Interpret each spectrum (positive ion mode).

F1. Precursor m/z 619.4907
strong (>30%): 321.2400 [C18H34NaO3+]
medium (5-30%): 322.2438 477.9895 540.0070
weak (<5%): 323.2458 393.9720 475.9913 558.0165
Ion formula C36H68NaO6+; adduct and structure open. It comes off at 8.0 min.

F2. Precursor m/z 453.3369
strong (>30%): 121.1011 [C9H13+] 133.1006 [C10H13+] 145.1023 159.1156 [C12H15+] 175.1482 [C13H19+] 187.1479 [C14H19+] 189.1631 [C14H21+] 201.1631 [C15H21+] 219.1742 [C15H23O+] 407.3290 [C29H43O+ (loss of CH2O2)]
medium (5-30%): 107.0849 [C8H11+] 119.0865 147.1165 [C11H15+] 173.1309 191.1777 203.1791 [C15H23+] 213.1634 [C16H21+] 215.1793 [C16H23+]
Ion formula C30H45O3+; adduct and structure open. Likely class: Prenol lipids. It comes off at 6.1 min.

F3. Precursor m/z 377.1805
strong (>30%): 99.0437 [C5H7O2+] 103.0385 [C4H7O3+] 127.0385 [C6H7O3+]
medium (5-30%): 81.0340 [C5H5O+] 85.0283 [C4H5O2+] 109.0278 [C6H5O2+] 128.0415 145.0489 [C6H9O4+] 187.0576
weak (<5%): 97.0271 104.0433 185.1635 253.0705
Ion formula C17H29O9+; adduct and structure open. It comes off at 3.9 min.
Chance of each structure for C17H30O10 [M+H-H2O]+: CCCC(C)OC1OC(COC(=O)CC(C)(O)CC(=O)O)C(O)C(O)C1O 0.11; other 0.89

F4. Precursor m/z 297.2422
strong (>30%): 95.0866 105.0693 [C8H9+] 147.1157 [C11H15+]
medium (5-30%): 79.0540 [C6H7+] 81.0689 [C6H9+] 91.0545 [C7H7+] 97.0642 [C6H9O+] 99.0805 [C6H11O+] 107.0857 [C8H11+] 109.1012 [C8H13+] 119.0845 [C9H11+] 135.1160 [C10H15+] 145.0990 153.1270 [C10H17O+] 163.1099 163.1470 [C12H19+] 165.1273 [C11H17O+] 243.2089 [C18H27+ (loss of 3 H2O)]
Ion formula C18H33O3+; adduct and structure open. It comes off at 7.6 min.

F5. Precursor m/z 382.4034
strong (>30%): 382.4045 [precursor]
medium (5-30%): 130.1226 [C7H16NO+] 312.3248 [C20H42NO+ (loss of C5H10)]
weak (<5%): 313.3364
Ion formula C25H52NO+; adduct and structure open. It comes off at 10.7 min.

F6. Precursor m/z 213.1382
strong (>30%): 122.0832 [C7H10N2+•] 213.1375 [precursor]
medium (5-30%): 121.0757 [C7H9N2+ (loss of C7H8)] 123.0870 135.0917 [C8H11N2+ (loss of C6H6)]
Likely formula C14H16N2 ([M+H]+, ion C14H17N2+). It comes off at 5.7 min.
Chance of each structure for C14H16N2 [M+H]+: 3,5-dimethyl-2-(2-phenylethyl)pyrazine, Cc1cnc(CCc2ccccc2)c(C)n1 0.09; 2,5-dimethyl-3-(2-phenylethyl)pyrazine, Cc1cnc(C)c(CCc2ccccc2)n1 (in silico) 0.03; other 0.88

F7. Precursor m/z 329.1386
strong (>30%): 163.0739 [C10H11O2+] 177.0548 [C10H9O3+] 178.0988 [C11H14O2+•]
medium (5-30%): 107.0479 [C7H7O+] 121.0635 [C8H9O+] 131.0480 [C9H7O+] 135.0403 135.0814 146.0724 [C10H10O+•] 147.0794 [C10H11O+] 149.0590 [C9H9O2+] 151.0746 [C9H11O2+] 162.0694 167.0712 177.0892 179.1038
weak (<5%): 145.0640 [C10H9O+] 164.0788
Ion formula C19H21O5+; adduct and structure open. It comes off at 6.2 min.
Chance of each structure: Kadsurenin M, COc1ccc(C2Oc3c(OC)cc(C=O)cc3C2C)cc1OC as [M+H]+ 0.05; COc1ccc(C2Oc3cc(C(C)=O)ccc3OC2C)cc1OC as [M+H]+ (in silico) 0.04; COc1ccc(C(O)C(C)Oc2ccc(C=O)cc2OC)cc1OC as [M+H-H2O]+ (in silico) 0.03; other 0.88

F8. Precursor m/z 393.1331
strong (>30%): 123.0443 [C7H7O2+] 147.0438 [C9H7O2+] 241.0853 [C15H13O3+] 242.0897
medium (5-30%): 91.0534 [C7H7+] 137.0208 145.0652 [C10H9O+] 153.0701 [C12H9+] 161.0588 [C10H9O2+] 163.0370 165.0553 171.0435 [C11H7O2+] 171.0780 189.0511 207.0643 [C11H11O4+] 223.0745 [C15H11O2+] 229.0885 271.0979
Likely formula C23H20O6 ([M+H]+, ion C23H21O6+). It comes off at 5.0 min.
Chance of each structure for C23H20O6 [M+H]+: Oc1ccc(C2Oc3c(C=Cc4ccccc4)c(O)cc(O)c3CC2O)cc1O (in silico) 0.17; other 0.83

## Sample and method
Source given for the study: food metagenome
Mass spectrometer: maXis
Extract: ethanol-water (19:1)
Material: Caramel_candy_chocolate_covered
Method: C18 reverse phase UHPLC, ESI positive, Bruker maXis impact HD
Food category: food_source_complex
Setting: solid material, frozen
Study: GFOP - Food - Beverage - Data set 1
